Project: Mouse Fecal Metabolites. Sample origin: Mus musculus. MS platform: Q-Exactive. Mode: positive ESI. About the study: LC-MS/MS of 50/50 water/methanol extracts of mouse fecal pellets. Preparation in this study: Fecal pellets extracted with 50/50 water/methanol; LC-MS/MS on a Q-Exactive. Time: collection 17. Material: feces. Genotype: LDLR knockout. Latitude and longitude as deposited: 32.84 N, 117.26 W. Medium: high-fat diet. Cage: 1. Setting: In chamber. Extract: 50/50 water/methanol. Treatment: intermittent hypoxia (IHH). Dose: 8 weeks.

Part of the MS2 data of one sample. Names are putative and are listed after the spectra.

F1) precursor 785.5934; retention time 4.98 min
81.0700 8 [C6H9+] / 95.0854 7 [C7H11+] / 109.1012 6 [C8H13+] / 121.1012 6 [C9H13+] / 135.1169 11 [C10H15+] / 147.1169 7 [C11H15+] / 149.1325 8 [C11H17+] / 161.1324 8 [C12H17+] / 175.1482 8 [C13H19+] / 195.1382 8 [C12H19O2+] / 215.1794 12 [C16H23+] / 221.1535 7 [C14H21O2+] / 243.2103 6 [C18H27+] / 247.1688 6 [C16H23O2+] / 321.2569 6 [C24H33+] / 339.2681 13 [C24H35O+] / 357.2787 100 [C24H37O2+] / 358.2820 28
F2) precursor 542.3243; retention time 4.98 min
60.0813 5 [C3H10N+] / 81.0703 1 / 86.0965 16 [C5H12N+] / 87.0999 1 / 91.0543 1 / 104.1070 66 [C5H14NO+] / 105.1104 4 / 125.0000 6 [C2H6O4P+] / 135.1169 1 / 165.0910 1 / 184.0736 100 [C5H15NO4P+] / 185.0772 6 / 524.3172 4 / 542.3255 6 [C28H49NO7P+ (precursor)]
F3) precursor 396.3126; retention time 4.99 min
60.0812 15 [C3H10N+] / 69.0702 7 [C5H9+] / 81.0700 11 [C6H9+] / 85.0285 100 [C4H5O2+] / 95.0855 9 [C7H11+] / 109.1013 6 [C8H13+] / 121.1013 6 [C9H13+] / 133.1015 6 [C10H13+] / 135.1170 7 [C10H15+] / 147.1171 6 [C11H15+] / 175.1484 6 [C13H19+] / 195.1381 7 [C12H19O2+] / 215.1795 7 [C16H23+] / 229.1951 6 / 321.2572 7 / 339.2682 13 / 357.2789 36 / 396.3112 41 [C23H42NO4+ (precursor)]
F4) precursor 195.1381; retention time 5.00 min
67.0551 7 [C5H7+] / 79.0544 9 [C6H7+] / 81.0700 73 [C6H9+] / 93.0699 32 [C7H9+] / 95.0492 32 [C6H7O+] / 95.0866 19 [C7H11+] / 107.0856 22 [C8H11+] / 121.1028 8 / 133.1016 14 [C10H13+] / 135.0444 14 / 135.1171 100 [C10H15+] / 136.1206 14 / 149.0601 10 / 149.1325 16 [C11H17+] / 159.1170 17 [C12H15+] / 167.0705 38 / 177.1275 32 [C12H17O+] / 195.1413 16
F5) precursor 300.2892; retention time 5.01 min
56.0500 9 [C3H6N+] / 67.0545 8 [C5H7+] / 69.0702 8 [C5H9+] / 81.0701 12 [C6H9+] / 93.0700 8 [C7H9+] / 95.0855 13 [C7H11+] / 107.0856 8 [C8H11+] / 109.1013 12 [C8H13+] / 121.1013 10 [C9H13+] / 133.1015 10 [C10H13+] / 135.1171 8 [C10H15+] / 159.1169 8 / 173.1324 8 / 252.2687 14 [C17H34N+] / 255.2104 9 / 264.2682 12 [C18H34N+] / 282.2786 100 [C18H36NO+] / 283.2822 21
F6) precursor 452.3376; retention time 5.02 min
60.0448 21 / 81.0700 9 [C6H9+] / 95.0855 8 [C7H11+] / 104.1070 9 / 135.1170 10 [C10H15+] / 147.1169 6 [C11H15+] / 149.1326 7 [C11H17+] / 161.1325 8 [C12H17+] / 175.1483 7 [C13H19+] / 195.1383 7 [C12H19O2+] / 215.1795 11 [C16H23+] / 221.1537 8 [C14H21O2+] / 243.2105 6 [C18H27+] / 247.1690 7 [C16H23O2+] / 321.2570 7 [C24H33+] / 339.2681 14 [C24H35O+] / 357.2789 100 [C24H37O2+] / 358.2822 30
F7) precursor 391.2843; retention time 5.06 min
57.0704 12 [C4H9+] / 71.0858 17 [C5H11+] / 81.0700 6 [C6H9+] / 145.1014 18 [C11H13+] / 147.1171 7 [C11H15+] / 149.0235 100 [C8H5O3+] / 149.1328 8 [C11H17+] / 150.0269 9 / 159.1170 8 [C12H15+] / 161.1326 5 [C12H17+] / 167.0340 11 [C8H7O4+] / 309.2569 31 [C23H33+] / 310.2602 9 / 337.2524 11 [C24H33O+] / 355.2633 35 [C24H35O2+] / 356.2665 10 / 357.2786 6 / 373.2739 13 [C24H37O3+]
F8) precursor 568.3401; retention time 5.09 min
60.0812 5 [C3H10N+] / 86.0965 18 [C5H12N+] / 87.0997 1 / 104.1070 47 [C5H14NO+] / 105.1103 2 / 125.0000 7 [C2H6O4P+] / 184.0735 100 [C5H15NO4P+] / 185.0772 6 / 550.3297 2 / 568.3402 4 [C30H51NO7P+ (precursor)]

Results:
F1 (785.5934): The ion is C48H81O8+. Likely class: Steroids and steroid derivatives. Confidence 1.00.
Chance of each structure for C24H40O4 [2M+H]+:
  0.30 Deoxycholic acid, CC(CCC(=O)O)C1CCC2C3CCC4CC(O)CCC4(C)C3CC(O)C12C
  0.13 ChenoDeoxyCholic acid, CC(CCC(=O)O)C1CCC2C3C(O)CC4CC(O)CCC4(C)C3CCC12C
  0.05 Hyodeoxycholic acid, CC(CCC(=O)O)C1CCC2C3CC(O)C4CC(O)CCC4(C)C3CCC12C
  0.04 CC(CCC(=O)O)C1CCC2C3CCC4CC(O)CCC4(C)C3C(O)CC12C
  0.03 1beta,3alpha-Dihydroxy-5beta-cholan-24-oic Acid, CC(CCC(=O)O)C1CCC2C3CCC4CC(O)CC(O)C4(C)C3CCC12C
  0.45 other
F2 (542.3243): LPC 20:5, C28H48NO7P, [M+H]+; lysophosphatidylcholine by its class-specific fragments.
F3 (396.3126): The ion is C23H42NO4+. Likely class: Fatty Acyls.
F4 (195.1381): The ion is C12H19O2+.
F5 (300.2892): Ion C18H38NO2+, likely [M+H]+ of C18H37NO2; structure open.
Chance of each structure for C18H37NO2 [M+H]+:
  0.06 6-dodecyl-2-(hydroxymethyl)piperidin-3-ol, CCCCCCCCCCCCC1CCC(O)C(CO)N1
  0.04 6-tetradecyl-1,3-oxazinan-5-ol, CCCCCCCCCCCCCCC1OCNCC1O
  0.03 1-[(2S,3R)-3-(hydroxymethyl)aziridin-2-yl]pentadecan-1-ol, CCCCCCCCCCCCCCC(O)C1NC1CO
  0.87 other
F6 (452.3376): The ion is C26H46NO5+. Likely class: Steroids and steroid derivatives. Confidence 0.99.
F7 (391.2843): The ion is C24H39O4+. Likely class: Steroids and steroid derivatives. Confidence 1.00.
F8 (568.3401): Lipid: LPC 22:6 (C30H50NO7P, [M+H]+).
